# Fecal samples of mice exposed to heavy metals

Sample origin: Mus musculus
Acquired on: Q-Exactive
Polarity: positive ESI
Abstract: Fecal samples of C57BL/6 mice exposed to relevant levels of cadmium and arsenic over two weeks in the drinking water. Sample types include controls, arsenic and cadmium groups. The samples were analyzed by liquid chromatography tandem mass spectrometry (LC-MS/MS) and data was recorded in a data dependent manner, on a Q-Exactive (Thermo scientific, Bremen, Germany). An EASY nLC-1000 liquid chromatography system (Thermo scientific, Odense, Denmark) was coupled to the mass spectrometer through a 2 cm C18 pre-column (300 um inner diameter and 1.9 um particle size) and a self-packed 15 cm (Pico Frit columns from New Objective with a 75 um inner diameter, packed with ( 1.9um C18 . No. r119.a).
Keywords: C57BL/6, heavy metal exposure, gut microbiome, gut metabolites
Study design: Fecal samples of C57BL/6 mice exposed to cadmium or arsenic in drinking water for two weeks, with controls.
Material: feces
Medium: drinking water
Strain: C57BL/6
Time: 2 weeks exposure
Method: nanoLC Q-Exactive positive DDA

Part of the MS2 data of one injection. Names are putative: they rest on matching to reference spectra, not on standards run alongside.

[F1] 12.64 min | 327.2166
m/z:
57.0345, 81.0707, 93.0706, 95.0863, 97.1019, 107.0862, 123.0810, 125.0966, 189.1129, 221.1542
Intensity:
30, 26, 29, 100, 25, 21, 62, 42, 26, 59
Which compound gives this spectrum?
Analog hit: FA 18:3;O2 | [M+H-H2O]+ | delta +34.0055 | +H2O2. Ion formula C18H31O5+. The scaffold is a hypothesis.
Peak formulas, by exact mass: 57.0345: C3H5O+; 81.0707: C6H9+; 93.0706: C7H9+; 95.0863: C7H11+; 97.1019: C7H13+; 107.0862: C8H11+; 123.0810: C8H11O+; 125.0966: C8H13O+

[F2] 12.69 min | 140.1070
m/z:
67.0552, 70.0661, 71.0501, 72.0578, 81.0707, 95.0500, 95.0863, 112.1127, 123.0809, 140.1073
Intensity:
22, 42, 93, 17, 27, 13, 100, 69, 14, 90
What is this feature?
Ion formula C8H14NO+; adduct and structure open. (p = 0.99).
Peak formulas, by exact mass: 67.0552: C5H7+ (C3H7NO lost); 70.0661: C4H8N+ (C4H6O lost); 71.0501: C4H7O+ (C4H7N lost); 81.0707: C6H9+ (C2H5NO lost); 95.0500: C6H7O+ (C2H7N lost); 95.0863: C7H11+ (CH3NO lost); 112.1127: C7H14N+ (CO lost); 123.0809: C8H11O+ (NH3 lost); 140.1073: C8H14NO+ precursor

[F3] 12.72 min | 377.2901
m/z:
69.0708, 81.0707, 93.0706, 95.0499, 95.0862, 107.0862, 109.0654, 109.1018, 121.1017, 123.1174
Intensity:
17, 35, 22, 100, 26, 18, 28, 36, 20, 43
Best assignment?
Ion formula C20H41O6+; adduct and structure open. Another ion of the same compound would help confirm this. (p = 0.93).
Peak formulas, by exact mass: 69.0708: C5H9+; 81.0707: C6H9+; 93.0706: C7H9+; 95.0499: C6H7O+; 95.0862: C7H11+; 107.0862: C8H11+; 109.0654: C7H9O+; 109.1018: C8H13+; 121.1017: C9H13+; 123.1174: C9H15+

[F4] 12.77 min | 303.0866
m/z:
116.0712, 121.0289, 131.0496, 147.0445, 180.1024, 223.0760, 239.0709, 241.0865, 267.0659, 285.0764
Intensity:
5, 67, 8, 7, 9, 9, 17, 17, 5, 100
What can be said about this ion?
C16H15O6+; most likely C16H14O6 as [M+H]+. No structure assigned. (p = 0.86).
Peak formulas, by exact mass: 121.0289: C7H5O2+; 131.0496: C9H7O+; 147.0445: C9H7O2+; 223.0760: C15H11O2+ (CH4O4 lost); 239.0709: C15H11O3+ (CH2O2 + H2O lost); 241.0865: C15H13O3+ (CH2O3 lost); 267.0659: C16H11O4+ (2 H2O lost); 285.0764: C16H13O5+ (H2O lost)

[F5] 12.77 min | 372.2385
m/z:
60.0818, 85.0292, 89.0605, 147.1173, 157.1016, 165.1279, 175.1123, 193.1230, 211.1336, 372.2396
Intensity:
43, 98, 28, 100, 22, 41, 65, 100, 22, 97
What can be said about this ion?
acylcarnitine; CAR 12:2;O2; C19H33NO6; [M+H]+.
Peak formulas, by exact mass: 60.0818: C3H10N+; 85.0292: C4H5O2+; 89.0605: C4H9O2+; 147.1173: C11H15+; 157.1016: C12H13+; 165.1279: C11H17O+; 175.1123: C12H15O+; 193.1230: C12H17O2+; 211.1336: C12H19O3+; 372.2396: C19H34NO6+ precursor

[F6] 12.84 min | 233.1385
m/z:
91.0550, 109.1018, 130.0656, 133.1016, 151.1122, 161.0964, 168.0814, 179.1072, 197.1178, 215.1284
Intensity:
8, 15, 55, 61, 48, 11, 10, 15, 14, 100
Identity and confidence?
C11H21O5+; most likely C11H20O5 as [M+H]+. No structure assigned. (p = 0.95).
Chance of each structure for C11H20O5 [M+H]+: 3-hydroxyundecanedioic acid, O=C(O)CCCCCCCC(O)CC(=O)O, p=0.45; other, p=0.55
Peak formulas, by exact mass: 91.0550: C7H7+; 109.1018: C8H13+; 133.1016: C10H13+; 151.1122: C10H15O+ (CH6O4 lost); 161.0964: C11H13O+ (H8O4 lost); 179.1072: C11H15O2+ (3 H2O lost); 197.1178: C11H17O3+ (2 H2O lost); 215.1284: C11H19O4+ (H2O lost)

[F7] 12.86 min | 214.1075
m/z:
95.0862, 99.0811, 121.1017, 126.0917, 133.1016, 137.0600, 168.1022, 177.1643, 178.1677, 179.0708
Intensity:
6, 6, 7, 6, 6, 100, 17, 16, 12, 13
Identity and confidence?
Tentative composition C10H16NO4+. Another ion of the same compound would help confirm this. (p = 0.89).
Peak formulas, by exact mass: 95.0862: C7H11+; 99.0811: C6H11O+; 121.1017: C9H13+ (CH3NO4 lost); 137.0600: C8H9O2+ (C2H7NO2 lost); 168.1022: C9H14NO2+ (CH2O2 lost); 179.0708: C10H11O3+ (H2O + NH3 lost)

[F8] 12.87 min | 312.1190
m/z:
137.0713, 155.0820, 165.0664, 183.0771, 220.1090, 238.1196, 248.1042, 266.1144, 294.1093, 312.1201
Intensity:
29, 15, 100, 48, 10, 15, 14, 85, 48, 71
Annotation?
C13H18N3O6+ fits the precursor and fragments; [M+H]+ of C13H17N3O6. Structure not assigned.
Peak formulas, by exact mass: 137.0713: C7H9N2O+; 155.0820: C7H11N2O2+; 165.0664: C8H9N2O2+; 183.0771: C8H11N2O3+; 220.1090: C11H14N3O2+ (C2H4O4 lost); 238.1196: C11H16N3O3+ (C2H2O3 lost); 248.1042: C12H14N3O3+ (CH2O2 + H2O lost); 266.1144: C12H16N3O4+ (CH2O2 lost); 294.1093: C13H16N3O5+ (H2O lost); 312.1201: C13H18N3O6+ precursor

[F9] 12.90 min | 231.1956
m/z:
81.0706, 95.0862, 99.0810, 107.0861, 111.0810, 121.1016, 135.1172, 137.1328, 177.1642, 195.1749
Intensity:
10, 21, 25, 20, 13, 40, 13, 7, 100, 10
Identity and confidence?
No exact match. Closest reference: 12-Hydroxy lauric acid, O=C(O)CCCCCCCCCCCO ([M+H]+ 217.1798), shifted by +14.0157 (+CH2). Ion C13H27O3+, neutral C13H26O3. Most simply one more CH2 (methylated form or homolog), position undetermined. The formula is firmer than the structure.
Peak formulas, by exact mass: 81.0706: C6H9+; 95.0862: C7H11+; 99.0810: C6H11O+; 107.0861: C8H11+; 111.0810: C7H11O+; 121.1016: C9H13+; 135.1172: C10H15+ (C3H12O3 lost); 137.1328: C10H17+ (C3H10O3 lost); 177.1642: C13H21+ (3 H2O lost); 195.1749: C13H23O+ (2 H2O lost)

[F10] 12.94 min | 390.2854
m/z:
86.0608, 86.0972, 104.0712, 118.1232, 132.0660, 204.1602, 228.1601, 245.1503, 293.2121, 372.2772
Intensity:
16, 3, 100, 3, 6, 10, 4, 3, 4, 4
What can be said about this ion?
Formula only (level 4): C20H39NO6, [M+H]+.
Peak formulas, by exact mass: 86.0608: C4H8NO+; 104.0712: C4H10NO2+; 132.0660: C5H10NO3+; 204.1602: C10H22NO3+; 293.2121: C18H29O3+ (C2H11NO3 lost)

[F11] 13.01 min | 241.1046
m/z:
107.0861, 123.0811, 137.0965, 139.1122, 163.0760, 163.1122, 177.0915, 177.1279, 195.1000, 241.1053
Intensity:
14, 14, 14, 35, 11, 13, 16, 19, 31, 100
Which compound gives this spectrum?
Ion formula C10H18NaO5+; adduct and structure open. Another ion of the same compound would help confirm this. (p = 0.93).
Peak formulas, by exact mass: 107.0861: C8H11+; 123.0811: C8H11O+; 137.0965: C9H13O+; 139.1122: C9H15O+; 163.0760: C10H11O2+ (H7NaO3 lost); 195.1000: C9H16NaO3+ (CH2O2 lost); 241.1053: C10H18NaO5+ precursor

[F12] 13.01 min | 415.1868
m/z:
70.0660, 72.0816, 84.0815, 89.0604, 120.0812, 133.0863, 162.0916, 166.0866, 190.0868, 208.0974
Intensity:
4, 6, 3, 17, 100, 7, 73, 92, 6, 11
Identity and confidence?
Ion formula C22H27N2O6+; adduct and structure open. Likely class: Carboxylic acids and derivatives. (p = 0.98).
Chance of each structure for C11H13NO3 [2M+H]+: N-acetylphenylalanine, CC(=O)NC(Cc1ccccc1)C(=O)O, p=0.30; other, p=0.70
Peak formulas, by exact mass: 72.0816: C4H10N+; 120.0812: C8H10N+; 162.0916: C10H12NO+; 166.0866: C9H12NO2+; 190.0868: C11H12NO2+; 208.0974: C11H14NO3+

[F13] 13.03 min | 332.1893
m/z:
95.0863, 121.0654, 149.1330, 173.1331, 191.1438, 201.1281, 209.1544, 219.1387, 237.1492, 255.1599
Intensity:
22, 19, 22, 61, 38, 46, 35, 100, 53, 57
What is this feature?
Ion formula C16H30NO4S+; adduct and structure open. (p = 0.90).
Peak formulas, by exact mass: 95.0863: C7H11+; 121.0654: C8H9O+; 149.1330: C11H17+; 173.1331: C13H17+; 191.1438: C13H19O+; 201.1281: C14H17O+; 209.1544: C13H21O2+; 219.1387: C14H19O2+; 237.1492: C14H21O3+ (C2H9NOS lost); 255.1599: C14H23O4+ (C2H7NS lost)

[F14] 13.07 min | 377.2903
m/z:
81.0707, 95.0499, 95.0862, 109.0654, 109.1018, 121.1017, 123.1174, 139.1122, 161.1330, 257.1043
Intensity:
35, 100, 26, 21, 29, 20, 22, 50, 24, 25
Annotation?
Ion formula C20H41O6+; adduct and structure open. Another ion of the same compound would help confirm this. (p = 0.90).
Peak formulas, by exact mass: 81.0707: C6H9+; 95.0499: C6H7O+; 95.0862: C7H11+; 109.0654: C7H9O+; 109.1018: C8H13+; 121.1017: C9H13+; 123.1174: C9H15+; 139.1122: C9H15O+; 161.1330: C12H17+

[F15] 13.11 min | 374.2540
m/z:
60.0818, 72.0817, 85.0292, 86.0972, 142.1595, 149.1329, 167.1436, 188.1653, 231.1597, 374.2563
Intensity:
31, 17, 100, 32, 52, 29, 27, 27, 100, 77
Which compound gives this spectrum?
Lipid: CAR 12:1;O2 (C19H35NO6, [M+H]+).
Peak formulas, by exact mass: 60.0818: C3H10N+; 72.0817: C4H10N+; 85.0292: C4H5O2+; 86.0972: C5H12N+; 142.1595: C9H20N+; 149.1329: C11H17+; 167.1436: C11H19O+; 188.1653: C10H22NO2+; 231.1597: C12H23O4+; 374.2563: C19H36NO6+ precursor

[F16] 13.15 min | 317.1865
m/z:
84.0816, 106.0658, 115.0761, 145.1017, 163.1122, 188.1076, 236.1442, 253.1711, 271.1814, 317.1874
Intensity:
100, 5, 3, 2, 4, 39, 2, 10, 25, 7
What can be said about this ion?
Ion C18H25N2O3+; neutral C18H24N2O3, RDBE 8; structure open.
Peak formulas, by exact mass: 84.0816: C5H10N+; 106.0658: C7H8N+; 188.1076: C12H14NO+; 253.1711: C17H21N2+ (CH2O2 + H2O lost); 271.1814: C17H23N2O+ (CH2O2 lost); 317.1874: C18H25N2O3+ precursor

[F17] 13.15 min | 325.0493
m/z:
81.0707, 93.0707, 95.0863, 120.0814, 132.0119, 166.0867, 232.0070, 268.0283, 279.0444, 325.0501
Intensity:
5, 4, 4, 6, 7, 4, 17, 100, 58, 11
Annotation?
Formula C13H12N2O6S ([M+H]+), rings plus double bonds: 9. No structure assigned.
Peak formulas, by exact mass: 81.0707: C6H9+; 120.0814: C8H10N+; 132.0119: C4H6NO2S+; 232.0070: C11H6NO3S+ (C2H7NO3 lost); 268.0283: C11H10NO5S+ (C2H3NO lost); 279.0444: C12H11N2O4S+ (CH2O2 lost); 325.0501: C13H13N2O6S+ precursor

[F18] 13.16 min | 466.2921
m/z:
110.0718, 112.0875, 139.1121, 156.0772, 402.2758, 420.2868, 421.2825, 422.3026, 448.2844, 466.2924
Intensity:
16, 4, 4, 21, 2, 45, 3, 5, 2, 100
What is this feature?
Formula C24H39N3O6 ([M+H]+), rings plus double bonds: 7. No structure assigned.
Peak formulas, by exact mass: 110.0718: C5H8N3+; 112.0875: C5H10N3+; 139.1121: C9H15O+; 156.0772: C6H10N3O2+; 402.2758: C23H36N3O3+ (CH2O2 + H2O lost); 420.2868: C23H38N3O4+ (CH2O2 lost); 422.3026: C23H40N3O4+ (CO2 lost); 448.2844: C24H38N3O5+ (H2O lost); 466.2924: C24H40N3O6+ precursor

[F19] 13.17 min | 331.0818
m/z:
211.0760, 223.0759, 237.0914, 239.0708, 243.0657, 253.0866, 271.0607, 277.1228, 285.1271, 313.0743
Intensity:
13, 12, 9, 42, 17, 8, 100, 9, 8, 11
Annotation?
Ion formula C17H15O7+; adduct and structure open. (p = 1.00).
Peak formulas, by exact mass: 211.0760: C14H11O2+; 223.0759: C15H11O2+; 239.0708: C15H11O3+ (C2H4O4 lost); 243.0657: C14H11O4+ (C3H4O3 lost); 253.0866: C16H13O3+ (CH2O4 lost); 271.0607: C15H11O5+ (C2H4O2 lost)

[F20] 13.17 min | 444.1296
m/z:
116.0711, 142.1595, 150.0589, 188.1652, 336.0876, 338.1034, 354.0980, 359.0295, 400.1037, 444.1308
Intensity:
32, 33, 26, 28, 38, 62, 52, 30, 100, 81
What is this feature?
Tentative composition C22H22NO9+. (p = 0.54).
Peak formulas, by exact mass: 116.0711: C5H10NO2+; 336.0876: C19H14NO5+; 338.1034: C19H16NO5+; 354.0980: C19H16NO6+ (C3H6O3 lost); 359.0295: C16H9NO9+•; 400.1037: C20H18NO8+ (C2H4O lost); 444.1308: C22H22NO9+ precursor

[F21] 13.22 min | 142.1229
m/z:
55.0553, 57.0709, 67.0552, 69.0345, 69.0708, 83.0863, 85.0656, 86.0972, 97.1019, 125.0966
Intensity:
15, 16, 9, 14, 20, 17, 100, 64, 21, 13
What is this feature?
Ion formula C8H16NO+; adduct and structure open. (p = 0.93).
Peak formulas, by exact mass: 55.0553: C4H7+ (C4H9NO lost); 57.0709: C4H9+ (C4H7NO lost); 67.0552: C5H7+ (C3H9NO lost); 69.0345: C4H5O+ (C4H11N lost); 69.0708: C5H9+ (C3H7NO lost); 83.0863: C6H11+ (C2H5NO lost); 85.0656: C5H9O+ (C3H7N lost); 86.0972: C5H12N+ (C3H4O lost); 97.1019: C7H13+ (CH3NO lost); 125.0966: C8H13O+ (NH3 lost)

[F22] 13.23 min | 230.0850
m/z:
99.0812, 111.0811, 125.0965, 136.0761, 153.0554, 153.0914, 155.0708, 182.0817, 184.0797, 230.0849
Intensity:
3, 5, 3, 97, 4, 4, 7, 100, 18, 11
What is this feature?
C10H16NO3S+; most likely C10H15NO3S as [M+H]+. No structure assigned. (p = 0.87).
Peak formulas, by exact mass: 111.0811: C7H11O+; 136.0761: C8H10NO+ (C2H6O2S lost); 155.0708: C8H11O3+ (C2H5NS lost); 182.0817: C9H12NO3+ (CH4S lost); 184.0797: C9H14NOS+ (CH2O2 lost); 230.0849: C10H16NO3S+ precursor

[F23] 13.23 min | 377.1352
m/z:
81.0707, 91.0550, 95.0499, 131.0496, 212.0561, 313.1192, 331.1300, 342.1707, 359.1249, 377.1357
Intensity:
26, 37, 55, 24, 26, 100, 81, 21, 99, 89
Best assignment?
C18H21N2O7+; most likely C18H20N2O7 as [M+H]+. No structure assigned. (p = 0.84).
Peak formulas, by exact mass: 81.0707: C6H9+; 91.0550: C7H7+; 95.0499: C6H7O+; 131.0496: C9H7O+; 212.0561: C9H10NO5+; 313.1192: C17H17N2O4+ (CH2O2 + H2O lost); 331.1300: C17H19N2O5+ (CH2O2 lost); 359.1249: C18H19N2O6+ (H2O lost); 377.1357: C18H21N2O7+ precursor

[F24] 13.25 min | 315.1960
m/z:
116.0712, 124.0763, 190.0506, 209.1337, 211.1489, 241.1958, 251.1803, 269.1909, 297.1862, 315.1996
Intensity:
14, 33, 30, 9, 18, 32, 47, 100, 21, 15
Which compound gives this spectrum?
Ion formula C20H27O3+; adduct and structure open. Likely class: Prenol lipids. (p = 1.00).
Peak formulas, by exact mass: 209.1337: C16H17+; 211.1489: C16H19+; 241.1958: C18H25+ (C2H2O3 lost); 251.1803: C19H23+ (CH2O2 + H2O lost); 269.1909: C19H25O+ (CH2O2 lost); 297.1862: C20H25O2+ (H2O lost); 315.1996: C20H27O3+ precursor

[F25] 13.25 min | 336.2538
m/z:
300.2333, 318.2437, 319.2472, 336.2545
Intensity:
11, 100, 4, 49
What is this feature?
C20H34NO3+; most likely C20H33NO3 as [M+H]+. No structure assigned. (p = 0.85).
Peak formulas, by exact mass: 300.2333: C20H30NO+ (2 H2O lost); 318.2437: C20H32NO2+ (H2O lost); 336.2545: C20H34NO3+ precursor

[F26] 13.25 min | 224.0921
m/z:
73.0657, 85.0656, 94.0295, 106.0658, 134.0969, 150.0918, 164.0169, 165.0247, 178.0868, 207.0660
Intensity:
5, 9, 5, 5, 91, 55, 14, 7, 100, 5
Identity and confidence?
C11H14NO4+; most likely C11H13NO4 as [M+H]+. No structure assigned. (p = 0.84).
Peak formulas, by exact mass: 73.0657: C4H9O+; 85.0656: C5H9O+; 94.0295: C5H4NO+; 106.0658: C7H8N+; 134.0969: C9H12N+ (C2H2O4 lost); 150.0918: C9H12NO+ (C2H2O3 lost); 178.0868: C10H12NO2+ (CH2O2 lost); 207.0660: C11H11O4+ (NH3 lost)

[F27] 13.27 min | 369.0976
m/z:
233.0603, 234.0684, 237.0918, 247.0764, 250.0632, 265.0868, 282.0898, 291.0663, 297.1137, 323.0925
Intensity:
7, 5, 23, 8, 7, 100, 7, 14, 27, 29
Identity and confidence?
Tentative composition C20H17O7+. (p = 0.63).
Peak formulas, by exact mass: 233.0603: C16H9O2+; 237.0918: C16H13O2+; 247.0764: C17H11O2+; 265.0868: C17H13O3+; 291.0663: C18H11O4+ (C2H6O3 lost); 297.1137: C18H17O4+ (C2O3 lost); 323.0925: C19H15O5+ (CH2O2 lost)

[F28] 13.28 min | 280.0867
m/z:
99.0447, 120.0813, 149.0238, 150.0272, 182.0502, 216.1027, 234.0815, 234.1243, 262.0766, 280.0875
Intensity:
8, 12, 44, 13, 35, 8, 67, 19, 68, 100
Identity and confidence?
C11H14N5O2S+; most likely C11H13N5O2S as [M+H]+. No structure assigned. Likely class: Imidazopyrimidines. (p = 0.91).
Chance of each structure for C11H13N5O2S [M+H]+: CSc1nc(NCC=C(C)C(=O)O)c2[nH]cnc2n1 (in silico), p=0.22; other, p=0.78
Peak formulas, by exact mass: 99.0447: C5H7O2+; 120.0813: C8H10N+; 182.0502: C6H8N5S+ (C5H6O2 lost); 216.1027: C11H12N4O+•; 234.0815: C10H12N5S+ (CH2O2 lost); 262.0766: C11H12N5OS+ (H2O lost); 280.0875: C11H14N5O2S+ precursor

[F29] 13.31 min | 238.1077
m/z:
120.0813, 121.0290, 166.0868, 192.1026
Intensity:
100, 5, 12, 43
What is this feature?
C12H16NO4+; most likely C12H15NO4 as [M+H]+. No structure assigned. Likely class: Carboxylic acids and derivatives. (p = 0.95).
Chance of each structure for C12H15NO4 [M+H]+: N-lactoyl-phenylalanine, CC(O)C(=O)NC(Cc1ccccc1)C(=O)O, p=0.21; other, p=0.79
Peak formulas, by exact mass: 120.0813: C8H10N+; 121.0290: C7H5O2+; 166.0868: C9H12NO2+ (C3H4O2 lost); 192.1026: C11H14NO2+ (CH2O2 lost)

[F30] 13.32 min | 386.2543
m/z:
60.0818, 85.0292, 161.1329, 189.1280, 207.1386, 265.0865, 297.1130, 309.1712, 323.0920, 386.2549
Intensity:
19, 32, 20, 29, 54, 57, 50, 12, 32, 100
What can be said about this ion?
CAR 13:2;O2, C20H35NO6, [M+H]+; acylcarnitine by its class-specific fragments. The places of the oxygens and of any double bond are not determined.
Peak formulas, by exact mass: 60.0818: C3H10N+; 85.0292: C4H5O2+; 161.1329: C12H17+; 189.1280: C13H17O+; 207.1386: C13H19O2+; 309.1712: C17H25O5+ (C3H11NO lost); 386.2549: C20H36NO6+ precursor

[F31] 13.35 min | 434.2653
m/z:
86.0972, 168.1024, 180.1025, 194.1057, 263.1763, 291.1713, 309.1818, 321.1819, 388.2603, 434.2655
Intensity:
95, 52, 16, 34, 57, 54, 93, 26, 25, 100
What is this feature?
Ion formula C23H36N3O5+; adduct and structure open. (p = 0.98).
Peak formulas, by exact mass: 86.0972: C5H12N+; 168.1024: C9H14NO2+; 180.1025: C10H14NO2+; 194.1057: C10H14N2O2+•; 263.1763: C15H23N2O2+; 291.1713: C16H23N2O3+; 309.1818: C16H25N2O4+; 321.1819: C17H25N2O4+; 388.2603: C22H34N3O3+ (CH2O2 lost); 434.2655: C23H36N3O5+ precursor

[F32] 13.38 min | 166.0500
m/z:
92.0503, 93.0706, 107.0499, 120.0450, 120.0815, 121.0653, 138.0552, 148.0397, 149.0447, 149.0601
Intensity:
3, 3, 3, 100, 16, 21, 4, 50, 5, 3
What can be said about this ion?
C8H8NO3+; most likely C8H7NO3 as [M+H]+. No structure assigned. (p = 0.92).
Chance of each structure for C8H7NO3 [M+H]+: Formylanthranilic acid, O=CNc1ccccc1C(=O)O, p=0.46; Isatinic acid, Nc1ccccc1C(=O)C(=O)O, p=0.11; 2-Hydroxy-4H-benzo[1,4]oxazin-3-one, O=C1Nc2ccccc2OC1O, p=0.09; other, p=0.34
Peak formulas, by exact mass: 120.0450: C7H6NO+ (CH2O2 lost); 148.0397: C8H6NO2+ (H2O lost)

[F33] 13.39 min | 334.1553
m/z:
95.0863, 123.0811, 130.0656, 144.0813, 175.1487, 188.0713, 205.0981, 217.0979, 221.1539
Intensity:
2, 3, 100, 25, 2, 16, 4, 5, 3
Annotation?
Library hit: O=C(O)C(Cc1c[nH]c2ccccc12)NCc1c[nH]c2ccccc12; C20H19N3O2; [M+H]+. A positional isomer or stereoisomer could give the same spectrum.
Peak formulas, by exact mass: 130.0656: C9H8N+ indolylmethyl (quinolinium); 144.0813: C10H10N+; 188.0713: C11H10NO2+; 205.0981: C11H13N2O2+; 217.0979: C12H13N2O2+

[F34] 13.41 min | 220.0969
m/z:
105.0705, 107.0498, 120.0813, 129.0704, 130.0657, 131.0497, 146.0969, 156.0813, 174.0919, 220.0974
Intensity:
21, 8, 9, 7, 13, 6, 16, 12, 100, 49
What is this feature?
Ion formula C12H14NO3+; adduct and structure open. Likely class: Carboxylic acids and derivatives. (p = 0.98).
Peak formulas, by exact mass: 105.0705: C8H9+; 107.0498: C7H7O+; 120.0813: C8H10N+; 129.0704: C10H9+ (C2H5NO3 lost); 130.0657: C9H8N+ (C3H6O3 lost); 131.0497: C9H7O+ (C3H7NO2 lost); 146.0969: C10H12N+ (C2H2O3 lost); 156.0813: C11H10N+ (CH2O2 + H2O lost); 174.0919: C11H12NO+ (CH2O2 lost); 220.0974: C12H14NO3+ precursor

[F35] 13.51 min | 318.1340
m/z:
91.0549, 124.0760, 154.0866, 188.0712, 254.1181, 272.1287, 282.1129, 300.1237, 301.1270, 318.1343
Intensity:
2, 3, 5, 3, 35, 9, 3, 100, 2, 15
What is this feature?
C17H20NO5+; most likely C17H19NO5 as [M+H]+. No structure assigned. (p = 0.92).
Peak formulas, by exact mass: 154.0866: C8H12NO2+; 254.1181: C16H16NO2+ (CH2O2 + H2O lost); 272.1287: C16H18NO3+ (CH2O2 lost); 300.1237: C17H18NO4+ (H2O lost); 318.1343: C17H20NO5+ precursor

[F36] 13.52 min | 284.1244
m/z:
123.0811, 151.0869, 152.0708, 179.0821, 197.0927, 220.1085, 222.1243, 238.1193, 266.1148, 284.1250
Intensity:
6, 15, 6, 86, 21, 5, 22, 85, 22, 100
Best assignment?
C12H18N3O5+; most likely C12H17N3O5 as [M+H]+. No structure assigned. (p = 0.93).
Peak formulas, by exact mass: 123.0811: C8H11O+; 151.0869: C8H11N2O+; 152.0708: C8H10NO2+; 179.0821: C9H11N2O2+; 197.0927: C9H13N2O3+ (C3H5NO2 lost); 220.1085: C11H14N3O2+ (CH2O2 + H2O lost); 222.1243: C11H16N3O2+ (CH2O3 lost); 238.1193: C11H16N3O3+ (CH2O2 lost); 266.1148: C12H16N3O4+ (H2O lost); 284.1250: C12H18N3O5+ precursor

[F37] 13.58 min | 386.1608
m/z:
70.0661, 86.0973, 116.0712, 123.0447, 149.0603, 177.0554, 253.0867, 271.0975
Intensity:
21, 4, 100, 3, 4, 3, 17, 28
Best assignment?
Tentative composition C21H24NO6+. (p = 0.54).
Peak formulas, by exact mass: 70.0661: C4H8N+; 116.0712: C5H10NO2+; 253.0867: C16H13O3+; 271.0975: C16H15O4+

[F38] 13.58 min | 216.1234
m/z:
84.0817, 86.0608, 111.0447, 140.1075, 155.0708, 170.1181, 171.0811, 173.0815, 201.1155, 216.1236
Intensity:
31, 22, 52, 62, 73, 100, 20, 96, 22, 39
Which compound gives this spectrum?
C10H18NO4+; most likely C10H17NO4 as [M+H]+. No structure assigned. (p = 0.84).
Peak formulas, by exact mass: 84.0817: C5H10N+; 86.0608: C4H8NO+; 111.0447: C6H7O2+; 140.1075: C8H14NO+ (C2H4O3 lost); 155.0708: C8H11O3+ (C2H7NO lost); 170.1181: C9H16NO2+ (CH2O2 lost); 173.0815: C8H13O4+ (C2H5N lost); 216.1236: C10H18NO4+ precursor
